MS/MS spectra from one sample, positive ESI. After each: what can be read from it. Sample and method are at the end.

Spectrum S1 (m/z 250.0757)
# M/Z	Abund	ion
191.037	0.113	C7H11O4S+ (loss of C2H5NO)
190.061	0.046
168.049	0.098	C8H10NOS+ (loss of CH6O4)
162.060	0.212	C6H12NO2S+ (loss of C3H4O3)
155.071	0.089	C8H11O3+ (loss of CH5NO2S)
146.028	0.050	C5H8NO2S+ (loss of C4H8O3)
145.053	0.070
144.049	0.721	C6H10NOS+ (loss of C3H6O4)
137.063	0.083	C5H13O2S+ (loss of C4H3NO3)
134.060	0.159	C8H8NO+ (loss of CH8O4S)
130.051	0.075	C5H8NO3+ (loss of C4H8O2S)
127.076	0.053	C7H11O2+ (loss of C2H5NO3S)
127.022	0.148	C6H7OS+ (loss of C3H9NO4)
120.019	0.090
119.018	1.000	C4H7O2S+ (loss of C5H9NO3)
118.034	0.063	C4H8NOS+ (loss of C5H8O4)
116.053	0.088	C5H10NS+ (loss of C4H6O5)
111.044	0.047	C6H7O2+ (loss of C3H9NO3S)
109.066	0.077	C7H9O+ (loss of C2H7NO4S)
99.026	0.119	C5H7S+ (loss of C4H9NO5)
93.071	0.078	C7H9+ (loss of C2H7NO5S)
76.022	0.255	C2H6NS+ (loss of C7H10O5)
74.007	0.099	C2H4NS+ (loss of C7H12O5)
Result: C9H16NO5S+; most likely C9H15NO5S as [M+H]+. No structure assigned. Likely class: Carboxylic acids and derivatives. Estimated probability 0.98. Retention time: 76 s.
Possible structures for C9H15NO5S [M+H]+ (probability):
CC(=O)NC(CSCC(C)C(=O)O)C(=O)O, p=26%
2-(2-acetamido-2-carboxyethyl)sulfanylbutanoic acid, CCC(SCC(NC(C)=O)C(=O)O)C(=O)O, p=3%
CC(=O)NC(CSCCCC(=O)O)C(=O)O (in silico), p=3%
none of these, p=68%

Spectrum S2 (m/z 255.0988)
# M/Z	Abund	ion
163.079	0.054
148.111	0.080
130.051	1.000	C5H8NO3+ (loss of C6H7NO2)
121.029	0.366	C7H5O2+ (loss of C4H10N2O3)
109.030	0.183	C6H5O2+ (loss of C5H10N2O3)
108.045	0.075	C6H6NO+ (loss of C5H9NO4)
85.046	0.059
84.080	0.084
84.045	0.473	C4H6NO+ (loss of C7H9NO4)
81.032	0.101
Result: The ion is C11H15N2O5+. Likely class: Carboxylic acids and derivatives. Estimated probability 1.00. Retention time: 42 s.

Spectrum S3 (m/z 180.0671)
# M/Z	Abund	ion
106.038	0.103
105.034	1.000	C7H5O+ (loss of C2H5NO2)
95.050	0.087	C6H7O+ (loss of C3H3NO2)
77.039	0.289	C6H5+ (loss of C3H5NO3)
Result: The ion is C9H10NO3+. Likely class: Benzene and substituted derivatives. Estimated probability 1.00. Retention time: 94 s.

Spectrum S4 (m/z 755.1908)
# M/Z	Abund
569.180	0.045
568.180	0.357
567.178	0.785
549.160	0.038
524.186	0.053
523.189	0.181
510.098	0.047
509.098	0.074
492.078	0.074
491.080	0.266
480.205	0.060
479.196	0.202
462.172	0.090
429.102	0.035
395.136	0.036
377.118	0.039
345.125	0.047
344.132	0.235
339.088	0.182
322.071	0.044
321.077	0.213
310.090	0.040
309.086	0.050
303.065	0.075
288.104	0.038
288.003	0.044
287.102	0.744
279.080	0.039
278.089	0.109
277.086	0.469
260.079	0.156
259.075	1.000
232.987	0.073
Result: No confident match or formula. Retention time: 125 s.

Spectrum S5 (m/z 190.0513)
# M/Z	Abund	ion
163.057	0.081
162.056	0.952	C9H8NO2+ (loss of CO)
147.064	0.073
146.061	1.000	C9H8NO+ (loss of CO2)
145.051	0.070
144.045	0.740	C9H6NO+ (loss of CH2O2)
143.071	0.043
128.050	0.053
120.080	0.115
119.049	0.090
118.066	0.147	C8H8N+ (loss of C2O3)
117.057	0.062
117.032	0.025
116.051	0.283	C8H6N+ (loss of C2H2O3)
103.056	0.052
91.055	0.121	C7H7+ (loss of C3HNO3)
89.039	0.191	C7H5+ (loss of C3H3NO3)
Result: Formula C10H7NO3, ion [M+H]+. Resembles 1-oxo-1,2-dihydroisoquinoline-3-carboxylic acid (C(=O)(O)c1cc2ccccc2c(=O)[nH]1) but not peak for peak; possibly an isomer. Belongs to Organoheterocyclic compounds > Isoquinolines and derivatives. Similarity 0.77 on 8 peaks. Retention time: 87 s.

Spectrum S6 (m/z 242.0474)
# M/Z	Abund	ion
240.104	0.389
212.073	0.075
196.101	0.290
181.099	0.724
178.086	0.061	C8H13NNaO2+ (loss of O2S)
159.082	0.062
153.105	0.089
153.054	0.068	C6H10NaO3+ (loss of C2H3NOS)
152.067	0.065
152.034	0.075
143.037	0.083
140.021	0.059
136.077	0.062	C8H10NO+ (loss of H3NaO3S)
132.067	0.618	C5H10NO3+ (loss of C3H3NaOS)
128.108	0.132
128.048	0.194
127.062	0.074
125.070	0.141
120.081	0.060	C8H10N+ (loss of H3NaO4S)
114.065	0.090
110.036	1.000
97.030	0.094	C5H5O2+ (loss of C3H8NNaO2S)
86.098	0.145	C5H12N+ (loss of C3HNaO4S)
86.060	0.150	C4H8NO+ (loss of C4H5NaO3S)
84.081	0.188	C5H10N+ (loss of C3H3NaO4S)
84.046	0.074	C4H6NO+ (loss of C4H7NaO3S)
70.065	0.071	C4H8N+ (loss of C4H5NaO4S)
Result: C8H13NNaO4S+; most likely C8H13NO4S as [M+Na]+. No structure assigned. Likely class: Carboxylic acids and derivatives. This ion alone may not settle the call. Estimated probability 0.91. Retention time: 28 s.

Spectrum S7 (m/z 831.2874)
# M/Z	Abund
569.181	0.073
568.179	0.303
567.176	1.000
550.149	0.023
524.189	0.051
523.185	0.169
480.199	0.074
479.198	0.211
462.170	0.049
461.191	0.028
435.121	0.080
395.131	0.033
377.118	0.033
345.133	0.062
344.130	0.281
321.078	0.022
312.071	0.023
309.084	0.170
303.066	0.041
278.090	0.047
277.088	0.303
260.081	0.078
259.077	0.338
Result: No annotation. Retention time: 121 s.

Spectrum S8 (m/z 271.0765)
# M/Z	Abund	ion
208.044	0.107	C10H10NO2S+ (loss of CH5NO2)
182.028	0.050	C8H8NO2S+ (loss of C3H7NO2)
180.013	0.032
166.033	0.170	C8H8NOS+ (loss of C3H7NO3)
152.073	0.022
149.006	0.024
142.014	0.033
141.020	0.082
140.018	1.000	C6H6NOS+ (loss of C5H9NO3)
96.045	0.034
Result: C11H15N2O4S+; most likely C11H14N2O4S as [M+H]+. No structure assigned. Likely class: Carboxylic acids and derivatives. Estimated probability 0.94. Retention time: 29 s.
Possible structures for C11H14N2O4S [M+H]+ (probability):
3-(Cystein-S-yl)paracetamol, CC(=O)Nc1ccc(O)c(SCC(N)C(=O)O)c1, p=58%
none of these, p=42%

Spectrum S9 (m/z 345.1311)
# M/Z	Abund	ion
153.075	0.102
152.072	1.000	C8H10NO2+ (loss of C6H11NO6)
151.062	0.041	C5H11O5+ (loss of C9H10N2O3)
141.019	0.055	C6H5O4+
126.055	0.024
113.024	0.028
110.061	0.109	C6H8NO+
Result: [M+NH4]+ of C14H17NO8: Acetaminophen glucuronide, CC(=O)Nc1ccc(OC2OC(C(=O)O)C(O)C(O)C2O)cc1, or an isomer much like it. Likely class: Organooxygen compounds. Estimated probability 0.95. Retention time: 29 s.
Possible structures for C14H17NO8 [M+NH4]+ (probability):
Acetaminophen glucuronide, CC(=O)Nc1ccc(OC2OC(C(=O)O)C(O)C(O)C2O)cc1, p=95%
none of these, p=5%

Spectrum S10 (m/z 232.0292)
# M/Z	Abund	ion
168.032	0.040
153.074	0.083
152.073	0.809	C8H10NO2+ (loss of SO3)
140.005	0.024
139.004	0.556
134.061	0.034	C8H8NO+ (loss of H2O4S)
126.090	0.026
112.049	0.021
111.062	0.029
111.042	0.023
110.061	1.000	C6H8NO+ (loss of C2H2O4S)
109.052	0.023
108.042	0.022
96.016	0.022
93.034	0.065	C6H5O+ (loss of C2H5NO4S)
92.051	0.063	C6H6N+ (loss of C2H4O5S)
84.080	0.127
Result: [M+H]+ of C8H9NO5S. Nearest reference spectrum Paracetamol sulfate, C(C)(=O)Nc1ccc(OS(=O)(=O)O)cc1; the fit is partial, so an isomer is as likely. (Organic acids and derivatives > Organic sulfuric acids and derivatives). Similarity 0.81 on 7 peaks. Retention time: 34 s.

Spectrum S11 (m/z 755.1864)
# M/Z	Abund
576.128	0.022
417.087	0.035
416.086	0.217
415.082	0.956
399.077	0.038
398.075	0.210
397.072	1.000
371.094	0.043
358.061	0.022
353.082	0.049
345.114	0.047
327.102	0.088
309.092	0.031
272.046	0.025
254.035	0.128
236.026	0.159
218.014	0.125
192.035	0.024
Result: Not annotated. Retention time: 101 s.

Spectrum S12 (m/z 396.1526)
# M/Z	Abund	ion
266.108	0.087
250.095	0.058	C9H16NO7+ (loss of C6H10O4)
232.034	0.048
231.137	0.102
231.051	0.136	C9H11O7+ (loss of C6H15NO4)
221.125	0.147
220.120	1.000	C9H18NO5+ (loss of C6H8O6)
213.124	0.041
213.041	0.043	C9H9O6+ (loss of C6H17NO5)
203.114	0.059
202.109	0.456	C9H16NO4+ (loss of C6H10O7)
189.124	0.102
185.103	0.062
184.098	0.344	C9H14NO3+
180.105	0.043	C10H14NO2+
174.110	0.064
166.089	0.240	C9H12NO2+
160.098	0.127	C7H14NO3+
154.063	0.076
151.063	0.317
149.059	0.093
142.086	0.064	C7H12NO2+
141.019	0.055	C6H5O4+
139.038	0.127
137.048	0.051
136.063	0.184
127.040	0.056	C6H7O3+
126.092	0.281	C7H12NO+
124.077	0.097	C7H10NO+
121.085	0.137
120.082	0.868	C8H10N+
116.035	0.049	C4H6NO3+
114.067	0.070
103.076	0.043	C5H11O2+
95.050	0.042	C6H7O+
90.056	0.254	C3H8NO2+
Result: C15H26NO11+; most likely C15H25NO11 as [M+H]+. No structure assigned. Estimated probability 0.94. Retention time: 31 s.
Possible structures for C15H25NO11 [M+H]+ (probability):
CC(C)(CO)C(O)C(=O)NCCC(=O)OC1OC(C(=O)O)C(O)C(O)C1O (in silico), p=17%
none of these, p=83%

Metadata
Organism or sample type: Homo sapiens
MS platform: maXis
Material: urine
Treatment: before probiotic supplement
Method: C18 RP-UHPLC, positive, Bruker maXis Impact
Clinical group: pregnant
Title: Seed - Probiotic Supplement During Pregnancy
